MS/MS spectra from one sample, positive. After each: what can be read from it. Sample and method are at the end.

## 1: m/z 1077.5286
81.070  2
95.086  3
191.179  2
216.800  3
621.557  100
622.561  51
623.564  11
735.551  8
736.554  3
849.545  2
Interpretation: Unknown. Retention 12.4 min.

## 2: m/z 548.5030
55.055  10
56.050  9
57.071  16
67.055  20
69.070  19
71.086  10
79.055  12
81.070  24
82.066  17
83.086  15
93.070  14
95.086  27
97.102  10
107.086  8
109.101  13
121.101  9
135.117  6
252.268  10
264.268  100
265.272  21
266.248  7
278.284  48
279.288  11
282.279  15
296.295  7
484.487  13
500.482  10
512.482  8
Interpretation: Fragments are those of a ceramide. Mass fits Cer 35:3;O2, C35H65NO3, as [M+H]+. Retention 12.4 min.

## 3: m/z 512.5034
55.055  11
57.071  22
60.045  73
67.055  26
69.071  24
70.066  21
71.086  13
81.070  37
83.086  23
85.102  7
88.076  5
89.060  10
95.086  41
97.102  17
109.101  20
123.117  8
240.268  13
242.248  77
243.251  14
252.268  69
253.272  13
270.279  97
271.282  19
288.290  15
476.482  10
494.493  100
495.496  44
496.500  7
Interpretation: Likely formula C32H65NO3 ([M+H]+, ion C32H66NO3+). Class: Sphingolipids. Confidence 0.93. Retention 12.5 min.

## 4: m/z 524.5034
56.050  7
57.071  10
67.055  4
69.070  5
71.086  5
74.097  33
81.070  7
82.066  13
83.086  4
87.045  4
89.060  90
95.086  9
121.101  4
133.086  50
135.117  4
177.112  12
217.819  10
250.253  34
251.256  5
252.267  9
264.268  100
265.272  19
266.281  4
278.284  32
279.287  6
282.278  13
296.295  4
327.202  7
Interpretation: Lipid: Cer 33:1;O2 (C33H65NO3, [M+H]+). Retention 12.7 min.

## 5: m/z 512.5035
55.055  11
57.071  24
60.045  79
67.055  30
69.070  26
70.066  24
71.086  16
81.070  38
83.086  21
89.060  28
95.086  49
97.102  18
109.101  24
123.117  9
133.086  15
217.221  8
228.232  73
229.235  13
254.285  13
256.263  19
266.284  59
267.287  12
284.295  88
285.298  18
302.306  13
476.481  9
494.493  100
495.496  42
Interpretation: Likely formula C32H65NO3 ([M+H]+, ion C32H66NO3+). Class: Sphingolipids. Confidence 0.99. Retention 12.9 min.

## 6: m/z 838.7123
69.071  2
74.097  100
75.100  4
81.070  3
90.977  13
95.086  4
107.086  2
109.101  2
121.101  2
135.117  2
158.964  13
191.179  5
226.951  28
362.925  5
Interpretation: Not annotated. Retention 12.9 min.

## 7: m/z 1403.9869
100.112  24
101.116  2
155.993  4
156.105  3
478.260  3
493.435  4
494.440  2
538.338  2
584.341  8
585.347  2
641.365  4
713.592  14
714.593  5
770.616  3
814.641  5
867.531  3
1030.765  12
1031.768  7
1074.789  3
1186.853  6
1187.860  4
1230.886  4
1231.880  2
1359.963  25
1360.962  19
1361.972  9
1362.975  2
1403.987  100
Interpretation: Unknown. Retention 13.0 min.

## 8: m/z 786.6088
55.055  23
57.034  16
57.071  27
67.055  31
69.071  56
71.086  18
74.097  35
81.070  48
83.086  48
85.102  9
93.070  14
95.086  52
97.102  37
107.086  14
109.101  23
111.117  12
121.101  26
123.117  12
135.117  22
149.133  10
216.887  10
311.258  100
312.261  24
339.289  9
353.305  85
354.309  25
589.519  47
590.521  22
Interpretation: The ion is best explained as C44H84NO10+. Retention 13.0 min.

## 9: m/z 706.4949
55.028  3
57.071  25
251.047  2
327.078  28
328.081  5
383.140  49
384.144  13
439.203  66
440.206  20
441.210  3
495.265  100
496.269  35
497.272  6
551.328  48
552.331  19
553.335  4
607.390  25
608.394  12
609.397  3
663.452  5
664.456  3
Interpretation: Unassigned. Retention 13.1 min.

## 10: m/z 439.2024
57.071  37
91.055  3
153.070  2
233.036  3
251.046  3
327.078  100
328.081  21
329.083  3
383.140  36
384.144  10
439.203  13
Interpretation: Composition C26H32O4P+; not identified further. May be an in-source fragment. Confidence 0.98. Retention 13.1 min.

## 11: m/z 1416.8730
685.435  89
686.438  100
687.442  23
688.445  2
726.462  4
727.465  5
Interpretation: Not annotated. Retention 13.1 min.

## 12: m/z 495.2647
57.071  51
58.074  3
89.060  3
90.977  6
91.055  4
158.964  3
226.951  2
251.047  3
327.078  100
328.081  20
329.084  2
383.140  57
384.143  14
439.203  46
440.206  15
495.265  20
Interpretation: Composition C30H40O4P+; not identified further. Class: Organic phosphoric acids and derivatives. May be an in-source fragment. Confidence 1.00. Retention 13.1 min.

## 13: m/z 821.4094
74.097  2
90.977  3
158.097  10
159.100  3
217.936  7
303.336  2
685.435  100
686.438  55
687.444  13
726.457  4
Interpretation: Not annotated. Retention 13.1 min.

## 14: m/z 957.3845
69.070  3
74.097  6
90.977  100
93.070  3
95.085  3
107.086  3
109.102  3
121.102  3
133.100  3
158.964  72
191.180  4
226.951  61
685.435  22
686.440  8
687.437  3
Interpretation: Unassigned. Retention 13.1 min.

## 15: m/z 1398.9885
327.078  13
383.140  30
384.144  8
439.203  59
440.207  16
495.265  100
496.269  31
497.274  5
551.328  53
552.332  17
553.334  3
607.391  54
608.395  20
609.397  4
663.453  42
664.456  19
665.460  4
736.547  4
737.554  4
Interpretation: No confident match or formula. Retention 13.2 min.

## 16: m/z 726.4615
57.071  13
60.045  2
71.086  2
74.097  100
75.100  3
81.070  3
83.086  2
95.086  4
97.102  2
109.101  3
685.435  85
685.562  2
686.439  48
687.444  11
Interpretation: No annotation. Retention 13.2 min.

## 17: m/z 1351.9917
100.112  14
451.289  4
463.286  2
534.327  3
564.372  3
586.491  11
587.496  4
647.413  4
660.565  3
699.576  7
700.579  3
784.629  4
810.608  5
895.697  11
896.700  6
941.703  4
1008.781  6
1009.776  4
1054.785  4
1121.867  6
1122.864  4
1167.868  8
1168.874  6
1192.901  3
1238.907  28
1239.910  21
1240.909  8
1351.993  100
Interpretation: Not annotated. Retention 13.3 min.

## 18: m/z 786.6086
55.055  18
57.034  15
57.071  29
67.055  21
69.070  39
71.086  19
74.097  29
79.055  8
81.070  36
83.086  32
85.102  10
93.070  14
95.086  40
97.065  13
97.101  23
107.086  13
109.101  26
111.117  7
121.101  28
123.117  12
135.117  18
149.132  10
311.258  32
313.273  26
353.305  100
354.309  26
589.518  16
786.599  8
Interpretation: Precursor ion composition C44H84NO10+; no structure assigned. Retention 13.3 min.

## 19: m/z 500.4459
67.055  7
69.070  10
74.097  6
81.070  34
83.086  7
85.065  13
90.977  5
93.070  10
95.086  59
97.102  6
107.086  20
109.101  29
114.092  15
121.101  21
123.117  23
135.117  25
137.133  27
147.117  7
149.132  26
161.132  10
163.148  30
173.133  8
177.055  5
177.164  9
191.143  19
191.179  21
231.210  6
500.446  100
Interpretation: Likely formula C33H57NO2 ([M+H]+, ion C33H58NO2+). Confidence 0.85. Retention 13.3 min.

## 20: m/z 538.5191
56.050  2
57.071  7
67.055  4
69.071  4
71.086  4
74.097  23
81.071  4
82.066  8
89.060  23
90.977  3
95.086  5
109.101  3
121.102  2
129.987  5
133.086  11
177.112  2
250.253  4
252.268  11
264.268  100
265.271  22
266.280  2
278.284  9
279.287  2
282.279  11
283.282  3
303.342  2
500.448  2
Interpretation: Lipid: Cer 18:1;O2/16:0 (C34H67NO3, [M+H]+). Retention 13.5 min.

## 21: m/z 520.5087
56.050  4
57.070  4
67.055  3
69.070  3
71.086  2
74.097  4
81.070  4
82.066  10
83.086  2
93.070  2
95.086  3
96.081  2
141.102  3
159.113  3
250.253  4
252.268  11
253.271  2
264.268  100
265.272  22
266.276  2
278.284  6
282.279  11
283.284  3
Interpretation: Fragments are those of a ceramide. Mass fits Cer 18:1;O2/16:0, C34H67NO3, as [M+H-H2O]+. Retention 13.5 min.

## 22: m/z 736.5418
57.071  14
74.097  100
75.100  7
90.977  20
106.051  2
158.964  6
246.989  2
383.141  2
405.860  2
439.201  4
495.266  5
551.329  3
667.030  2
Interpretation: Unassigned. Retention 13.7 min.

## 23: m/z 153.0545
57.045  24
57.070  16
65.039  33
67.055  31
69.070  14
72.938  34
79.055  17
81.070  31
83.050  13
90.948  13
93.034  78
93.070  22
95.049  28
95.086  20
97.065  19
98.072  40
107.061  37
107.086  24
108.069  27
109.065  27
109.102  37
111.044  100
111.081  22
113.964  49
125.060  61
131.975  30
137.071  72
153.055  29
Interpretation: Composition C8H9O3+; not identified further. Confidence 0.99. Retention 14.4 min.

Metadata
Source given for the study: environmental samples
MS platform: Q Exactive HF
Study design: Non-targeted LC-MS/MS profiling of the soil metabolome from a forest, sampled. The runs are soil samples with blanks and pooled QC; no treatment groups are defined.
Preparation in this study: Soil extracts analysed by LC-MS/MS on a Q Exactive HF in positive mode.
Material: forest soil
Method: positive mode LC-MS/MS, Q Exactive HF
Setting: forest
Dataset: Tuebingen Forest Soil Meta-Metabolome
Keywords: Soil, Meta-Metabolome
